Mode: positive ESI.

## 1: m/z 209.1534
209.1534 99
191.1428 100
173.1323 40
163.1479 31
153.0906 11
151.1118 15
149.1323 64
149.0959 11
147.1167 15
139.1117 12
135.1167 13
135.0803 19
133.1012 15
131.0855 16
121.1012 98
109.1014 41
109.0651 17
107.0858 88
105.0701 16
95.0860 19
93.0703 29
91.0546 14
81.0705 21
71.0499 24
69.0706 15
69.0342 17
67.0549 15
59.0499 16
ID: Composition C13H21O2+; not identified further. (p = 1.00). Energy setting: 27.5.
Peak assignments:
  59.0499 C3H7O+ (loss of C10H14O)
  67.0549 C5H7+ (loss of C8H14O2)
  69.0342 C4H5O+ (loss of C9H16O)
  69.0706 C5H9+ (loss of C8H12O2)
  71.0499 C4H7O+ (loss of C9H14O)
  81.0705 C6H9+ (loss of C7H12O2)
  91.0546 C7H7+ (loss of C6H14O2)
  93.0703 C7H9+ (loss of C6H12O2)
  95.0860 C7H11+ (loss of C6H10O2)
  105.0701 C8H9+ (loss of C5H12O2)
  107.0858 C8H11+ (loss of C5H10O2)
  109.0651 C7H9O+ (loss of C6H12O)
  109.1014 C8H13+ (loss of C5H8O2)
  121.1012 C9H13+ (loss of C4H8O2)
  131.0855 C10H11+ (loss of C3H10O2)
  133.1012 C10H13+ (loss of C3H8O2)
  135.0803 C9H11O+ (loss of C4H10O)
  135.1167 C10H15+ (loss of C3H6O2)
  139.1117 C9H15O+ (loss of C4H6O)
  147.1167 C11H15+ (loss of C2H6O2)
  149.0959 C10H13O+ (loss of C3H8O)
  149.1323 C11H17+ (loss of C2H4O2)
  151.1118 C10H15O+ (loss of C3H6O)
  153.0906 C9H13O2+ (loss of C4H8)
  163.1479 C12H19+ (loss of CH2O2)
  173.1323 C13H17+ (loss of 2 H2O)
  191.1428 C13H19O+ (loss of H2O)
  209.1534 precursor

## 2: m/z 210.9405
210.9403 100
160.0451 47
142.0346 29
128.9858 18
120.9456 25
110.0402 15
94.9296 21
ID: Not annotated. Energy setting: 27.5.

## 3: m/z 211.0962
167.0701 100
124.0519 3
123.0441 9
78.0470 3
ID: Composition C11H15O4+; not identified further. Class: Phenols. (p = 1.00). Energy setting: 27.5.
Peak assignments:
  123.0441 C7H7O2+ (loss of C4H8O2)
  167.0701 C9H11O3+ (loss of C2H4O)

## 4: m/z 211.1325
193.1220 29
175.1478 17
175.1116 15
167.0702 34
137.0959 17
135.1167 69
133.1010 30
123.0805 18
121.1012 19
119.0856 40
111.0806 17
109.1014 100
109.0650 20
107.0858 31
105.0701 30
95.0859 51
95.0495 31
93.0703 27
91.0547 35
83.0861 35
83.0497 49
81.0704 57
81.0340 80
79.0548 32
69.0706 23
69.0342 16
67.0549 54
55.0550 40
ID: Composition C12H19O3+; not identified further. (p = 1.00). Energy setting: 27.5.
Peak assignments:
  55.0550 C4H7+ (loss of C8H12O3)
  67.0549 C5H7+ (loss of C7H12O3)
  69.0342 C4H5O+ (loss of C8H14O2)
  69.0706 C5H9+ (loss of C7H10O3)
  79.0548 C6H7+ (loss of C6H12O3)
  81.0340 C5H5O+ (loss of C7H14O2)
  81.0704 C6H9+ (loss of C6H10O3)
  83.0497 C5H7O+ (loss of C7H12O2)
  83.0861 C6H11+ (loss of C6H8O3)
  91.0547 C7H7+ (loss of C5H12O3)
  93.0703 C7H9+ (loss of C5H10O3)
  95.0495 C6H7O+ (loss of C6H12O2)
  95.0859 C7H11+ (loss of C5H8O3)
  105.0701 C8H9+ (loss of C4H10O3)
  107.0858 C8H11+ (loss of C4H8O3)
  109.0650 C7H9O+ (loss of C5H10O2)
  109.1014 C8H13+ (loss of C4H6O3)
  111.0806 C7H11O+ (loss of C5H8O2)
  119.0856 C9H11+ (loss of C3H8O3)
  121.1012 C9H13+ (loss of C3H6O3)
  123.0805 C8H11O+ (loss of C4H8O2)
  133.1010 C10H13+ (loss of C2H6O3)
  135.1167 C10H15+ (loss of C2H4O3)
  137.0959 C9H13O+ (loss of C3H6O2)
  167.0702 C9H11O3+ (loss of C3H8)
  175.1116 C12H15O+ (loss of 2 H2O)
  193.1220 C12H17O2+ (loss of H2O)

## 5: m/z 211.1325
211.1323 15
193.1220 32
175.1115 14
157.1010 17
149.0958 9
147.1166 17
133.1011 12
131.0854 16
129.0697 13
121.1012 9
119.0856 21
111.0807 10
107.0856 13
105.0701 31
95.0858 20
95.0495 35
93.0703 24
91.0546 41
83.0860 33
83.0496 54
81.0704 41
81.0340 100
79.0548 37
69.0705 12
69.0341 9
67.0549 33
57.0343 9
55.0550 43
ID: Composition C12H19O3+; not identified further. (p = 1.00). Energy setting: 27.5.
Peak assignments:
  55.0550 C4H7+ (loss of C8H12O3)
  57.0343 C3H5O+ (loss of C9H14O2)
  67.0549 C5H7+ (loss of C7H12O3)
  69.0341 C4H5O+ (loss of C8H14O2)
  69.0705 C5H9+ (loss of C7H10O3)
  79.0548 C6H7+ (loss of C6H12O3)
  81.0340 C5H5O+ (loss of C7H14O2)
  81.0704 C6H9+ (loss of C6H10O3)
  83.0496 C5H7O+ (loss of C7H12O2)
  83.0860 C6H11+ (loss of C6H8O3)
  91.0546 C7H7+ (loss of C5H12O3)
  93.0703 C7H9+ (loss of C5H10O3)
  95.0495 C6H7O+ (loss of C6H12O2)
  95.0858 C7H11+ (loss of C5H8O3)
  105.0701 C8H9+ (loss of C4H10O3)
  107.0856 C8H11+ (loss of C4H8O3)
  111.0807 C7H11O+ (loss of C5H8O2)
  119.0856 C9H11+ (loss of C3H8O3)
  121.1012 C9H13+ (loss of C3H6O3)
  129.0697 C10H9+ (loss of C2H10O3)
  131.0854 C10H11+ (loss of C2H8O3)
  133.1011 C10H13+ (loss of C2H6O3)
  147.1166 C11H15+ (loss of CH2O2 + H2O)
  149.0958 C10H13O+ (loss of C2H6O2)
  157.1010 C12H13+ (loss of 3 H2O)
  175.1115 C12H15O+ (loss of 2 H2O)
  193.1220 C12H17O2+ (loss of H2O)
  211.1323 precursor
Ranked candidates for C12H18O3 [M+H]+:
  0.47 2-furan-octanoic acid, O=C(O)CCCCCCCc1ccco1
  0.53 none of these

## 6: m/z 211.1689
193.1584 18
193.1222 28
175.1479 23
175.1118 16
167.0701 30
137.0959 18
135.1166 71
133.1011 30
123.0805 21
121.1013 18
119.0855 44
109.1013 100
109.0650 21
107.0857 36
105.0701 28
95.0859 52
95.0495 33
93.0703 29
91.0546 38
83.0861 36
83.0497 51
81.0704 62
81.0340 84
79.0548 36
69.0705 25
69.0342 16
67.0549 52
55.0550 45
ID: Composition C13H23O2+; not identified further. (p = 1.00). Energy setting: 27.5.
Peak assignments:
  55.0550 C4H7+ (loss of C9H16O2)
  67.0549 C5H7+ (loss of C8H16O2)
  69.0342 C4H5O+ (loss of C9H18O)
  69.0705 C5H9+ (loss of C8H14O2)
  79.0548 C6H7+ (loss of C7H16O2)
  81.0340 C5H5O+ (loss of C8H18O)
  81.0704 C6H9+ (loss of C7H14O2)
  83.0497 C5H7O+ (loss of C8H16O)
  83.0861 C6H11+ (loss of C7H12O2)
  91.0546 C7H7+ (loss of C6H16O2)
  93.0703 C7H9+ (loss of C6H14O2)
  95.0495 C6H7O+ (loss of C7H16O)
  95.0859 C7H11+ (loss of C6H12O2)
  105.0701 C8H9+ (loss of C5H14O2)
  107.0857 C8H11+ (loss of C5H12O2)
  109.0650 C7H9O+ (loss of C6H14O)
  109.1013 C8H13+ (loss of C5H10O2)
  121.1013 C9H13+ (loss of C4H10O2)
  123.0805 C8H11O+ (loss of C5H12O)
  133.1011 C10H13+ (loss of C3H10O2)
  135.1166 C10H15+ (loss of C3H8O2)
  137.0959 C9H13O+ (loss of C4H10O)
  175.1479 C13H19+ (loss of 2 H2O)
  193.1584 C13H21O+ (loss of H2O)

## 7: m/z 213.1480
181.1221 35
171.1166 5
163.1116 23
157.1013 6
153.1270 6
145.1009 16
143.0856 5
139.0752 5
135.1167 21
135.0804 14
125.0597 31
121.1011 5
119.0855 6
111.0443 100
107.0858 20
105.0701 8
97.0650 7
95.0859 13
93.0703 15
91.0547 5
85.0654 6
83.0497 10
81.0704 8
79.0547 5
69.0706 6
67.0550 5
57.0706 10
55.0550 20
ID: Composition C12H21O3+; not identified further. (p = 1.00). Energy setting: 27.5.
Peak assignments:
  55.0550 C4H7+ (loss of C8H14O3)
  57.0706 C4H9+ (loss of C8H12O3)
  67.0550 C5H7+ (loss of C7H14O3)
  69.0706 C5H9+ (loss of C7H12O3)
  79.0547 C6H7+ (loss of C6H14O3)
  81.0704 C6H9+ (loss of C6H12O3)
  83.0497 C5H7O+ (loss of C7H14O2)
  85.0654 C5H9O+ (loss of C7H12O2)
  91.0547 C7H7+ (loss of C5H14O3)
  93.0703 C7H9+ (loss of C5H12O3)
  95.0859 C7H11+ (loss of C5H10O3)
  97.0650 C6H9O+ (loss of C6H12O2)
  105.0701 C8H9+ (loss of C4H12O3)
  107.0858 C8H11+ (loss of C4H10O3)
  111.0443 C6H7O2+ (loss of C6H14O)
  119.0855 C9H11+ (loss of C3H10O3)
  121.1011 C9H13+ (loss of C3H8O3)
  125.0597 C7H9O2+ (loss of C5H12O)
  135.0804 C9H11O+ (loss of C3H10O2)
  135.1167 C10H15+ (loss of C2H6O3)
  139.0752 C8H11O2+ (loss of C4H10O)
  143.0856 C11H11+ (loss of CH10O3)
  145.1009 C11H13+ (loss of CH8O3)
  153.1270 C10H17O+ (loss of C2H4O2)
  163.1116 C11H15O+ (loss of CH6O2)
  181.1221 C11H17O2+ (loss of CH4O)

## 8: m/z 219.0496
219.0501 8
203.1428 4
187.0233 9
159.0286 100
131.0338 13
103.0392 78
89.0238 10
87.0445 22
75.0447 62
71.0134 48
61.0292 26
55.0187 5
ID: C8H11O7+; most likely C8H10O7 as [M+H]+. No structure assigned. (p = 0.75). Energy setting: 27.5.
Peak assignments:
  55.0187 C3H3O+ (loss of C5H8O6)
  61.0292 C2H5O2+ (loss of C6H6O5)
  71.0134 C3H3O2+ (loss of C5H8O5)
  75.0447 C3H7O2+ (loss of C5H4O5)
  87.0445 C4H7O2+ (loss of C4H4O5)
  89.0238 C3H5O3+ (loss of C5H6O4)
  103.0392 C4H7O3+ (loss of C4H4O4)
  131.0338 C5H7O4+ (loss of C3H4O3)
  159.0286 C6H7O5+ (loss of C2H4O2)
  187.0233 C7H7O6+ (loss of CH4O)
  219.0501 precursor

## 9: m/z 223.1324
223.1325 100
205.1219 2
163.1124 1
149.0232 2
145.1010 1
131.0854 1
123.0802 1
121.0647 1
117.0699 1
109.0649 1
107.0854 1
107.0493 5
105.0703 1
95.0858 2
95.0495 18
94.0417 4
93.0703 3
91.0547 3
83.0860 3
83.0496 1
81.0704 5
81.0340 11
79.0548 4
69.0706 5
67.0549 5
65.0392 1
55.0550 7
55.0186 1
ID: Composition C13H19O3+; not identified further. (p = 0.99). Energy setting: 27.5.
Peak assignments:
  55.0186 C3H3O+ (loss of C10H16O2)
  55.0550 C4H7+ (loss of C9H12O3)
  65.0392 C5H5+ (loss of C8H14O3)
  67.0549 C5H7+ (loss of C8H12O3)
  69.0706 C5H9+ (loss of C8H10O3)
  79.0548 C6H7+ (loss of C7H12O3)
  81.0340 C5H5O+ (loss of C8H14O2)
  81.0704 C6H9+ (loss of C7H10O3)
  83.0496 C5H7O+ (loss of C8H12O2)
  83.0860 C6H11+ (loss of C7H8O3)
  91.0547 C7H7+ (loss of C6H12O3)
  93.0703 C7H9+ (loss of C6H10O3)
  94.0417 C6H6O+•
  95.0495 C6H7O+ (loss of C7H12O2)
  95.0858 C7H11+ (loss of C6H8O3)
  105.0703 C8H9+ (loss of C5H10O3)
  107.0493 C7H7O+ (loss of C6H12O2)
  107.0854 C8H11+ (loss of C5H8O3)
  109.0649 C7H9O+ (loss of C6H10O2)
  117.0699 C9H9+ (loss of C4H10O3)
  121.0647 C8H9O+ (loss of C5H10O2)
  123.0802 C8H11O+ (loss of C5H8O2)
  131.0854 C10H11+ (loss of C3H8O3)
  145.1010 C11H13+ (loss of C2H6O3)
  163.1124 C11H15O+ (loss of C2H4O2)
  205.1219 C13H17O2+ (loss of H2O)
  223.1325 precursor

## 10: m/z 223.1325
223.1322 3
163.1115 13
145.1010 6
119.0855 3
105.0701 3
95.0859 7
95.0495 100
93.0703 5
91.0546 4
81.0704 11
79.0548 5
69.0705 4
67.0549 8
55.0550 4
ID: Composition C13H19O3+; not identified further. (p = 0.99). Energy setting: 27.5.
Peak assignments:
  55.0550 C4H7+ (loss of C9H12O3)
  67.0549 C5H7+ (loss of C8H12O3)
  69.0705 C5H9+ (loss of C8H10O3)
  79.0548 C6H7+ (loss of C7H12O3)
  81.0704 C6H9+ (loss of C7H10O3)
  91.0546 C7H7+ (loss of C6H12O3)
  93.0703 C7H9+ (loss of C6H10O3)
  95.0495 C6H7O+ (loss of C7H12O2)
  95.0859 C7H11+ (loss of C6H8O3)
  145.1010 C11H13+ (loss of C2H6O3)
  163.1115 C11H15O+ (loss of C2H4O2)
  223.1322 precursor

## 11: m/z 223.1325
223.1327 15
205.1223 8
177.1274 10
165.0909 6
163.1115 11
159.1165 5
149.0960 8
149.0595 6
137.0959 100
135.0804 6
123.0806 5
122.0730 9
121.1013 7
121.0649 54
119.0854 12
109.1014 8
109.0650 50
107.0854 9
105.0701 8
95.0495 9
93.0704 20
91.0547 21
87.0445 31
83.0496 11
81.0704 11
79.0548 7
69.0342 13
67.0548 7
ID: C13H19O3+; most likely C13H18O3 as [M+H]+. No structure assigned. (p = 0.81). Energy setting: 27.5.
Peak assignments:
  67.0548 C5H7+ (loss of C8H12O3)
  69.0342 C4H5O+ (loss of C9H14O2)
  79.0548 C6H7+ (loss of C7H12O3)
  81.0704 C6H9+ (loss of C7H10O3)
  83.0496 C5H7O+ (loss of C8H12O2)
  87.0445 C4H7O2+ (loss of C9H12O)
  91.0547 C7H7+ (loss of C6H12O3)
  93.0704 C7H9+ (loss of C6H10O3)
  95.0495 C6H7O+ (loss of C7H12O2)
  105.0701 C8H9+ (loss of C5H10O3)
  107.0854 C8H11+ (loss of C5H8O3)
  109.0650 C7H9O+ (loss of C6H10O2)
  109.1014 C8H13+ (loss of C5H6O3)
  119.0854 C9H11+ (loss of C4H8O3)
  121.0649 C8H9O+ (loss of C5H10O2)
  121.1013 C9H13+ (loss of C4H6O3)
  123.0806 C8H11O+ (loss of C5H8O2)
  135.0804 C9H11O+ (loss of C4H8O2)
  137.0959 C9H13O+ (loss of C4H6O2)
  149.0595 C9H9O2+ (loss of C4H10O)
  149.0960 C10H13O+ (loss of C3H6O2)
  159.1165 C12H15+ (loss of CH2O2 + H2O)
  163.1115 C11H15O+ (loss of C2H4O2)
  165.0909 C10H13O2+ (loss of C3H6O)
  177.1274 C12H17O+ (loss of CH2O2)
  205.1223 C13H17O2+ (loss of H2O)
  223.1327 precursor

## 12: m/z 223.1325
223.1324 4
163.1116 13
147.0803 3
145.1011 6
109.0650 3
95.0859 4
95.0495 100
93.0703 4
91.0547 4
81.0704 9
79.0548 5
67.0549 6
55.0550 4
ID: Composition C13H19O3+; not identified further. (p = 0.99). Energy setting: 27.5.
Peak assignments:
  67.0549 C5H7+ (loss of C8H12O3)
  79.0548 C6H7+ (loss of C7H12O3)
  81.0704 C6H9+ (loss of C7H10O3)
  91.0547 C7H7+ (loss of C6H12O3)
  93.0703 C7H9+ (loss of C6H10O3)
  95.0495 C6H7O+ (loss of C7H12O2)
  95.0859 C7H11+ (loss of C6H8O3)
  145.1011 C11H13+ (loss of C2H6O3)
  163.1116 C11H15O+ (loss of C2H4O2)
  223.1324 precursor

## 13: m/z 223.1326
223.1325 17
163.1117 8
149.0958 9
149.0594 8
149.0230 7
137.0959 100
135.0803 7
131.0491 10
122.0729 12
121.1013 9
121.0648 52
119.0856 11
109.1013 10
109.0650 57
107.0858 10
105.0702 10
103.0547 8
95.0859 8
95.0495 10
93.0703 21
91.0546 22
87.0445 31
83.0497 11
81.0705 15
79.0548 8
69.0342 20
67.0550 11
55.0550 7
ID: C13H19O3+; most likely C13H18O3 as [M+H]+. No structure assigned. (p = 0.81). Energy setting: 27.5.
Peak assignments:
  55.0550 C4H7+ (loss of C9H12O3)
  67.0550 C5H7+ (loss of C8H12O3)
  69.0342 C4H5O+ (loss of C9H14O2)
  79.0548 C6H7+ (loss of C7H12O3)
  81.0705 C6H9+ (loss of C7H10O3)
  83.0497 C5H7O+ (loss of C8H12O2)
  87.0445 C4H7O2+ (loss of C9H12O)
  91.0546 C7H7+ (loss of C6H12O3)
  93.0703 C7H9+ (loss of C6H10O3)
  95.0495 C6H7O+ (loss of C7H12O2)
  95.0859 C7H11+ (loss of C6H8O3)
  103.0547 C8H7+ (loss of C5H12O3)
  105.0702 C8H9+ (loss of C5H10O3)
  107.0858 C8H11+ (loss of C5H8O3)
  109.0650 C7H9O+ (loss of C6H10O2)
  109.1013 C8H13+ (loss of C5H6O3)
  119.0856 C9H11+ (loss of C4H8O3)
  121.0648 C8H9O+ (loss of C5H10O2)
  121.1013 C9H13+ (loss of C4H6O3)
  122.0729 C8H10O+•
  135.0803 C9H11O+ (loss of C4H8O2)
  137.0959 C9H13O+ (loss of C4H6O2)
  149.0594 C9H9O2+ (loss of C4H10O)
  149.0958 C10H13O+ (loss of C3H6O2)
  163.1117 C11H15O+ (loss of C2H4O2)
  223.1325 precursor

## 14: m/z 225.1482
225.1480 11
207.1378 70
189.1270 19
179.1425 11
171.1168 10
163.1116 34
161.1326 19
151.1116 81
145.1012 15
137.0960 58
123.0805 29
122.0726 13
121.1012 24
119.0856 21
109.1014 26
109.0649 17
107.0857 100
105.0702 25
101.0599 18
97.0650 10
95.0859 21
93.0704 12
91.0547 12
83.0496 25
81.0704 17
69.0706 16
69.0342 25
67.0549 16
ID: C13H21O3+; most likely C13H20O3 as [M+H]+. No structure assigned. (p = 0.77). Energy setting: 27.5.
Peak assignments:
  67.0549 C5H7+ (loss of C8H14O3)
  69.0342 C4H5O+ (loss of C9H16O2)
  69.0706 C5H9+ (loss of C8H12O3)
  81.0704 C6H9+ (loss of C7H12O3)
  83.0496 C5H7O+ (loss of C8H14O2)
  91.0547 C7H7+ (loss of C6H14O3)
  93.0704 C7H9+ (loss of C6H12O3)
  95.0859 C7H11+ (loss of C6H10O3)
  97.0650 C6H9O+ (loss of C7H12O2)
  101.0599 C5H9O2+ (loss of C8H12O)
  105.0702 C8H9+ (loss of C5H12O3)
  107.0857 C8H11+ (loss of C5H10O3)
  109.0649 C7H9O+ (loss of C6H12O2)
  109.1014 C8H13+ (loss of C5H8O3)
  119.0856 C9H11+ (loss of C4H10O3)
  121.1012 C9H13+ (loss of C4H8O3)
  122.0726 C8H10O+•
  123.0805 C8H11O+ (loss of C5H10O2)
  137.0960 C9H13O+ (loss of C4H8O2)
  145.1012 C11H13+ (loss of C2H8O3)
  151.1116 C10H15O+ (loss of C3H6O2)
  161.1326 C12H17+ (loss of CH2O2 + H2O)
  163.1116 C11H15O+ (loss of C2H6O2)
  171.1168 C13H15+ (loss of 3 H2O)
  179.1425 C12H19O+ (loss of CH2O2)
  189.1270 C13H17O+ (loss of 2 H2O)
  207.1378 C13H19O2+ (loss of H2O)
  225.1480 precursor

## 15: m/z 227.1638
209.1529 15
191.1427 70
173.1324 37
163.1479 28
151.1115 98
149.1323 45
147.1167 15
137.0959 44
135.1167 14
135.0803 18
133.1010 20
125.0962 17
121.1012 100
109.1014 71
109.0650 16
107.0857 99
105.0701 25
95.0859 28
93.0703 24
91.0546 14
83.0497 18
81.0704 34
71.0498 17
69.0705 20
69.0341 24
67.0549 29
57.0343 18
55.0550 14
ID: C13H23O3+; most likely C13H22O3 as [M+H]+. No structure assigned. (p = 0.97). Energy setting: 27.5.
Peak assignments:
  55.0550 C4H7+ (loss of C9H16O3)
  57.0343 C3H5O+ (loss of C10H18O2)
  67.0549 C5H7+ (loss of C8H16O3)
  69.0341 C4H5O+ (loss of C9H18O2)
  69.0705 C5H9+ (loss of C8H14O3)
  71.0498 C4H7O+ (loss of C9H16O2)
  81.0704 C6H9+ (loss of C7H14O3)
  83.0497 C5H7O+ (loss of C8H16O2)
  91.0546 C7H7+ (loss of C6H16O3)
  93.0703 C7H9+ (loss of C6H14O3)
  95.0859 C7H11+ (loss of C6H12O3)
  105.0701 C8H9+ (loss of C5H14O3)
  107.0857 C8H11+ (loss of C5H12O3)
  109.0650 C7H9O+ (loss of C6H14O2)
  109.1014 C8H13+ (loss of C5H10O3)
  121.1012 C9H13+ (loss of C4H10O3)
  125.0962 C8H13O+ (loss of C5H10O2)
  133.1010 C10H13+ (loss of C3H10O3)
  135.1167 C10H15+ (loss of C3H8O3)
  137.0959 C9H13O+ (loss of C4H10O2)
  147.1167 C11H15+ (loss of C2H8O3)
  149.1323 C11H17+ (loss of C2H6O3)
  151.1115 C10H15O+ (loss of C3H8O2)
  163.1479 C12H19+ (loss of CH2O2 + H2O)
  173.1324 C13H17+ (loss of 3 H2O)
  191.1427 C13H19O+ (loss of 2 H2O)

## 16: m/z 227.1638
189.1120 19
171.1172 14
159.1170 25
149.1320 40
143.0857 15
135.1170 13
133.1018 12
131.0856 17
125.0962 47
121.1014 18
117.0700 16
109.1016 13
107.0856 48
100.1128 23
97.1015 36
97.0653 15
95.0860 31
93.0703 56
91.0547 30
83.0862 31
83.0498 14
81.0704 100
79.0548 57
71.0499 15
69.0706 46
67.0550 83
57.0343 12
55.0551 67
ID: C13H23O3+; most likely C13H22O3 as [M+H]+. No structure assigned. (p = 0.92). Energy setting: 27.5.
Peak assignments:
  55.0551 C4H7+ (loss of C9H16O3)
  57.0343 C3H5O+ (loss of C10H18O2)
  67.0550 C5H7+ (loss of C8H16O3)
  69.0706 C5H9+ (loss of C8H14O3)
  71.0499 C4H7O+ (loss of C9H16O2)
  79.0548 C6H7+ (loss of C7H16O3)
  81.0704 C6H9+ (loss of C7H14O3)
  83.0498 C5H7O+ (loss of C8H16O2)
  83.0862 C6H11+ (loss of C7H12O3)
  91.0547 C7H7+ (loss of C6H16O3)
  93.0703 C7H9+ (loss of C6H14O3)
  95.0860 C7H11+ (loss of C6H12O3)
  97.0653 C6H9O+ (loss of C7H14O2)
  97.1015 C7H13+ (loss of C6H10O3)
  107.0856 C8H11+ (loss of C5H12O3)
  109.1016 C8H13+ (loss of C5H10O3)
  117.0700 C9H9+ (loss of C4H14O3)
  121.1014 C9H13+ (loss of C4H10O3)
  125.0962 C8H13O+ (loss of C5H10O2)
  131.0856 C10H11+ (loss of C3H12O3)
  133.1018 C10H13+ (loss of C3H10O3)
  135.1170 C10H15+ (loss of C3H8O3)
  143.0857 C11H11+ (loss of C2H12O3)
  149.1320 C11H17+ (loss of C2H6O3)
  159.1170 C12H15+ (loss of CH8O3)

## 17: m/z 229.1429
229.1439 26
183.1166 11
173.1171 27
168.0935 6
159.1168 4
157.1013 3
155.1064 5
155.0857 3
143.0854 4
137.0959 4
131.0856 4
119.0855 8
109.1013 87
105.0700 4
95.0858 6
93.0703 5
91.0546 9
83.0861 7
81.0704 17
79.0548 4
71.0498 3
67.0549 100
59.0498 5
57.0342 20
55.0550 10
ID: C12H21O4+; most likely C12H20O4 as [M+H]+. No structure assigned. (p = 0.93). Energy setting: 27.5.
Peak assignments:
  55.0550 C4H7+ (loss of C8H14O4)
  57.0342 C3H5O+ (loss of C9H16O3)
  59.0498 C3H7O+ (loss of C9H14O3)
  67.0549 C5H7+ (loss of C7H14O4)
  79.0548 C6H7+ (loss of C6H14O4)
  81.0704 C6H9+ (loss of C6H12O4)
  83.0861 C6H11+ (loss of C6H10O4)
  91.0546 C7H7+ (loss of C5H14O4)
  93.0703 C7H9+ (loss of C5H12O4)
  95.0858 C7H11+ (loss of C5H10O4)
  105.0700 C8H9+ (loss of C4H12O4)
  109.1013 C8H13+ (loss of C4H8O4)
  119.0855 C9H11+ (loss of C3H10O4)
  143.0854 C11H11+ (loss of CH10O4)
  155.1064 C9H15O2+ (loss of C3H6O2)
  173.1171 C9H17O3+ (loss of C3H4O)
  229.1439 precursor

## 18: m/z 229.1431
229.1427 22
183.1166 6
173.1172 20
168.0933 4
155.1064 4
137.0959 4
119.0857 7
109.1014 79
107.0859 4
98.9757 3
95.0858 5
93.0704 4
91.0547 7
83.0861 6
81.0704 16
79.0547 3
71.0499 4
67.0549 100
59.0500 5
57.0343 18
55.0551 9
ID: C12H21O4+; most likely C12H20O4 as [M+H]+. No structure assigned. (p = 0.94). Energy setting: 27.5.
Peak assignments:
  55.0551 C4H7+ (loss of C8H14O4)
  57.0343 C3H5O+ (loss of C9H16O3)
  59.0500 C3H7O+ (loss of C9H14O3)
  67.0549 C5H7+ (loss of C7H14O4)
  81.0704 C6H9+ (loss of C6H12O4)
  83.0861 C6H11+ (loss of C6H10O4)
  91.0547 C7H7+ (loss of C5H14O4)
  93.0704 C7H9+ (loss of C5H12O4)
  95.0858 C7H11+ (loss of C5H10O4)
  109.1014 C8H13+ (loss of C4H8O4)
  119.0857 C9H11+ (loss of C3H10O4)
  173.1172 C9H17O3+ (loss of C3H4O)
  229.1427 precursor

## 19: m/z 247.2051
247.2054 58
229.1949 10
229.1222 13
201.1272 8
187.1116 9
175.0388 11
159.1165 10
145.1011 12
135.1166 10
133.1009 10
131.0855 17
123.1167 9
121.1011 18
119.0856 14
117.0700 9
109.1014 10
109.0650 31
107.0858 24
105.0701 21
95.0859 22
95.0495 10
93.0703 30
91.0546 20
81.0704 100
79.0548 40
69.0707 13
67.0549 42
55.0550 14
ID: Composition C17H27O+; not identified further. (p = 1.00). Energy setting: 27.5.
Peak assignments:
  55.0550 C4H7+ (loss of C13H20O)
  67.0549 C5H7+ (loss of C12H20O)
  69.0707 C5H9+ (loss of C12H18O)
  79.0548 C6H7+ (loss of C11H20O)
  81.0704 C6H9+ (loss of C11H18O)
  91.0546 C7H7+ (loss of C10H20O)
  93.0703 C7H9+ (loss of C10H18O)
  95.0495 C6H7O+ (loss of C11H20)
  95.0859 C7H11+ (loss of C10H16O)
  105.0701 C8H9+ (loss of C9H18O)
  107.0858 C8H11+ (loss of C9H16O)
  109.0650 C7H9O+ (loss of C10H18)
  109.1014 C8H13+ (loss of C9H14O)
  117.0700 C9H9+ (loss of C8H18O)
  119.0856 C9H11+ (loss of C8H16O)
  121.1011 C9H13+ (loss of C8H14O)
  123.1167 C9H15+ (loss of C8H12O)
  131.0855 C10H11+ (loss of C7H16O)
  133.1009 C10H13+ (loss of C7H14O)
  135.1166 C10H15+ (loss of C7H12O)
  145.1011 C11H13+ (loss of C6H14O)
  159.1165 C12H15+ (loss of C5H12O)
  229.1949 C17H25+ (loss of H2O)
  247.2054 precursor

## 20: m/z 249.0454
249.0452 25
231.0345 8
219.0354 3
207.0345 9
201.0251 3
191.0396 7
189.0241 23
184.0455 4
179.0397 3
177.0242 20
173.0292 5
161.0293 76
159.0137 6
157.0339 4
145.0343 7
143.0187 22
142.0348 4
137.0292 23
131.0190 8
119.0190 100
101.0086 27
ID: Not annotated. Energy setting: 27.5.

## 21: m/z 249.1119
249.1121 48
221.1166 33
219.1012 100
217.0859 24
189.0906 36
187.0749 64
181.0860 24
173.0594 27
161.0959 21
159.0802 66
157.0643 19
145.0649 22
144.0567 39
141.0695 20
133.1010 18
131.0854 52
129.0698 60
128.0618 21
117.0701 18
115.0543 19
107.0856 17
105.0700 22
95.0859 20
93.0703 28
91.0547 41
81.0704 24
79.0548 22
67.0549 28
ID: Composition C14H17O4+; not identified further. (p = 1.00). Energy setting: 27.5.
Peak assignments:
  67.0549 C5H7+ (loss of C9H10O4)
  79.0548 C6H7+ (loss of C8H10O4)
  81.0704 C6H9+ (loss of C8H8O4)
  91.0547 C7H7+ (loss of C7H10O4)
  93.0703 C7H9+ (loss of C7H8O4)
  95.0859 C7H11+ (loss of C7H6O4)
  105.0700 C8H9+ (loss of C6H8O4)
  107.0856 C8H11+ (loss of C6H6O4)
  115.0543 C9H7+ (loss of C5H10O4)
  117.0701 C9H9+ (loss of C5H8O4)
  128.0618 C10H8+•
  129.0698 C10H9+ (loss of C4H8O4)
  131.0854 C10H11+ (loss of C4H6O4)
  133.1010 C10H13+ (loss of C4H4O4)
  141.0695 C11H9+ (loss of C3H8O4)
  144.0567 C10H8O+•
  145.0649 C10H9O+ (loss of C4H8O3)
  157.0643 C11H9O+ (loss of C3H8O3)
  159.0802 C11H11O+ (loss of C3H6O3)
  161.0959 C11H13O+ (loss of C3H4O3)
  173.0594 C11H9O2+ (loss of C3H8O2)
  181.0860 C10H13O3+ (loss of C4H4O)
  187.0749 C12H11O2+ (loss of C2H6O2)
  189.0906 C12H13O2+ (loss of C2H4O2)
  217.0859 C13H13O3+ (loss of CH4O)
  219.1012 C13H15O3+ (loss of CH2O)
  221.1166 C13H17O3+ (loss of CO)
  249.1121 precursor

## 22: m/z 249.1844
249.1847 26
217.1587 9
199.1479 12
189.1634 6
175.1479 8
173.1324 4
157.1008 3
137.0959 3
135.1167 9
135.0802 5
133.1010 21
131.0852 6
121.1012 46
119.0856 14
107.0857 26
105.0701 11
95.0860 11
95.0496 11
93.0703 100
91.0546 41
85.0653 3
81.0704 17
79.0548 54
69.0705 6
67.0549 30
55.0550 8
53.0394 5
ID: Composition C16H25O2+; not identified further. (p = 1.00). Energy setting: 27.5.
Peak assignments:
  53.0394 C4H5+ (loss of C12H20O2)
  55.0550 C4H7+ (loss of C12H18O2)
  67.0549 C5H7+ (loss of C11H18O2)
  69.0705 C5H9+ (loss of C11H16O2)
  79.0548 C6H7+ (loss of C10H18O2)
  81.0704 C6H9+ (loss of C10H16O2)
  91.0546 C7H7+ (loss of C9H18O2)
  93.0703 C7H9+ (loss of C9H16O2)
  95.0496 C6H7O+ (loss of C10H18O)
  95.0860 C7H11+ (loss of C9H14O2)
  105.0701 C8H9+ (loss of C8H16O2)
  107.0857 C8H11+ (loss of C8H14O2)
  119.0856 C9H11+ (loss of C7H14O2)
  121.1012 C9H13+ (loss of C7H12O2)
  131.0852 C10H11+ (loss of C6H14O2)
  133.1010 C10H13+ (loss of C6H12O2)
  135.0802 C9H11O+ (loss of C7H14O)
  135.1167 C10H15+ (loss of C6H10O2)
  175.1479 C13H19+ (loss of C3H6O2)
  189.1634 C14H21+ (loss of C2H4O2)
  199.1479 C15H19+ (loss of CH6O2)
  217.1587 C15H21O+ (loss of CH4O)
  249.1847 precursor

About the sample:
Source given for the study: Bombax ceiba
Acquired on: Q Exactive
Project: Reference metabolome of Bombax ceiba, several tissues, redundant spectra removed
